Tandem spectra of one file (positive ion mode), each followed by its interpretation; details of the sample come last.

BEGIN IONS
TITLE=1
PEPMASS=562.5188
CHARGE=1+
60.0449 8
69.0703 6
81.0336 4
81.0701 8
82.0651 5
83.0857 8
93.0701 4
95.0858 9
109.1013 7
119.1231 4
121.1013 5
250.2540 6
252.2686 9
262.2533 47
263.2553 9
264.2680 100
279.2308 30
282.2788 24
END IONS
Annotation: Lipid: Cer 36:3;O2 (C36H67NO3, [M+H]+). RT = 10.0 min.
Assigned peaks: 60.0449: C2H6NO+ | 69.0703: C5H9+ | 81.0336: C5H5O+ | 81.0701: C6H9+ | 82.0651: C5H8N+ | 83.0857: C6H11+ | 93.0701: C7H9+ | 95.0858: C7H11+ | 109.1013: C8H13+ | 121.1013: C9H13+ | 250.2540: C17H32N+ | 252.2686: C17H34N+ | 262.2533: C18H32N+ | 264.2680: C18H34N+ | 279.2308: C18H31O2+ | 282.2788: C18H36NO+

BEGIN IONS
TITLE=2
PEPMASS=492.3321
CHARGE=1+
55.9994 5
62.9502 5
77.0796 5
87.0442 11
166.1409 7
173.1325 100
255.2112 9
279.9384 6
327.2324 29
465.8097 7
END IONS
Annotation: Ion C28H46NO6+, likely [M+NH4]+ of C28H42O6; structure open. Class: Prenol lipids. RT = 7.7 min.
Structure candidates for C28H42O6 [M+NH4]+, most likely first: CC(=O)OCCOCCOCCOC(=O)C1(C)CCCC2(C)c3ccc(C(C)C)cc3CCC12 (in silico), p=0.21 | none of these, p=0.79
Assigned peaks: 87.0442: C4H7O2+ | 173.1325: C13H17+ | 255.2112: C19H27+ | 327.2324: C22H31O2+

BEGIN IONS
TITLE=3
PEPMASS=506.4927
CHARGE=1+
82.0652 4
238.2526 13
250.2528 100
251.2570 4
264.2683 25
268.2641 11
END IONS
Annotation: Ion C33H64NO2+, likely [M+H-H2O]+ of C33H65NO3; structure open. Class: Sphingolipids. RT = 10.0 min.
Assigned peaks: 82.0652: C5H8N+ | 238.2526: C16H32N+ | 250.2528: C17H32N+ | 264.2683: C18H34N+ | 268.2641: C17H34NO+

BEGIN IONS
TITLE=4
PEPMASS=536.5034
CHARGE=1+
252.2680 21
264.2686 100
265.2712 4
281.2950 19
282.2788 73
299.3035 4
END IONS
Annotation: Lipid: Cer 18:1;O2/16:1 (C34H65NO3, [M+H]+). RT = 10.0 min.
Assigned peaks: 252.2680: C17H34N+ | 264.2686: C18H34N+ | 282.2788: C18H36NO+

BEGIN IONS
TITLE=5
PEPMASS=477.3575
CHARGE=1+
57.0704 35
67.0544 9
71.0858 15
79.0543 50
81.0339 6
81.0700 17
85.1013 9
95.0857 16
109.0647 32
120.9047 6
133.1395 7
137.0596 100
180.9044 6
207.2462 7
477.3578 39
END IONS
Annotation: Level 4: C29H49O5+. RT = 8.6 min.
Assigned peaks: 57.0704: C4H9+ | 67.0544: C5H7+ | 71.0858: C5H11+ | 79.0543: C6H7+ | 81.0339: C5H5O+ | 81.0700: C6H9+ | 85.1013: C6H13+ | 95.0857: C7H11+ | 109.0647: C7H9O+ | 137.0596: C8H9O2+ | 477.3578: precursor

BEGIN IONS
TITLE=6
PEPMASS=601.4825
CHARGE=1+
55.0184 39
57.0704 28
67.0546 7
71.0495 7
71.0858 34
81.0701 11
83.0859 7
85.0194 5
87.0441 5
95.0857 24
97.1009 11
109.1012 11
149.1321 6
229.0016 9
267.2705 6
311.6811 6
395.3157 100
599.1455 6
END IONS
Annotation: Best ion formula, uncertain: C38H65O5+. RT = 10.0 min.
Assigned peaks: 55.0184: C3H3O+ | 57.0704: C4H9+ | 67.0546: C5H7+ | 71.0495: C4H7O+ | 71.0858: C5H11+ | 81.0701: C6H9+ | 83.0859: C6H11+ | 87.0441: C4H7O2+ | 95.0857: C7H11+ | 97.1009: C7H13+ | 109.1012: C8H13+ | 149.1321: C11H17+ | 395.3157: C24H43O4+

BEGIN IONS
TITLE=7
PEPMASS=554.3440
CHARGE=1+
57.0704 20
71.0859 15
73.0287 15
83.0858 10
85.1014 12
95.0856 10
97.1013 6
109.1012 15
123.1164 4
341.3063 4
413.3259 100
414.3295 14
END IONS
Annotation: Composition C26H53NO9P+; not identified further. Class: Glycerophospholipids. RT = 6.9 min.
Assigned peaks: 57.0704: C4H9+ | 71.0859: C5H11+ | 73.0287: C3H5O2+ | 83.0858: C6H11+ | 85.1014: C6H13+ | 95.0856: C7H11+ | 97.1013: C7H13+ | 109.1012: C8H13+ | 123.1164: C9H15+ | 341.3063: C21H41O3+ | 413.3259: C24H45O5+

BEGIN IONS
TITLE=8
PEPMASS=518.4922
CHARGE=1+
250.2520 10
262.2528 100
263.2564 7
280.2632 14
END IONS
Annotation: Composition C34H64NO2+; not identified further. Class: Sphingolipids. RT = 9.9 min.
Assigned peaks: 250.2520: C17H32N+ | 262.2528: C18H32N+ | 280.2632: C18H34NO+

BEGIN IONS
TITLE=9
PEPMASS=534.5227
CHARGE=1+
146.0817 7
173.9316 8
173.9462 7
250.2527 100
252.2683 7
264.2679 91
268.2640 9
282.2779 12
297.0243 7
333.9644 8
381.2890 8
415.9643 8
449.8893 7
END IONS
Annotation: ceramide; Cer 35:1;O2; C35H69NO3; [M+H-H2O]+. RT = 10.6 min.
Assigned peaks: 250.2527: C17H32N+ | 252.2683: C17H34N+ | 264.2679: C18H34N+ | 268.2640: C17H34NO+ | 282.2779: C18H36NO+

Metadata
Source: Mus musculus
Acquired on: Q Exactive
Preparation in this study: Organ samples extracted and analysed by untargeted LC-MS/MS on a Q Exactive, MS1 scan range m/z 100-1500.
Material: brain
Sex: female
Project: ABX 3D Mouse Plates 22-28
Keywords: 3DMouse
Accession: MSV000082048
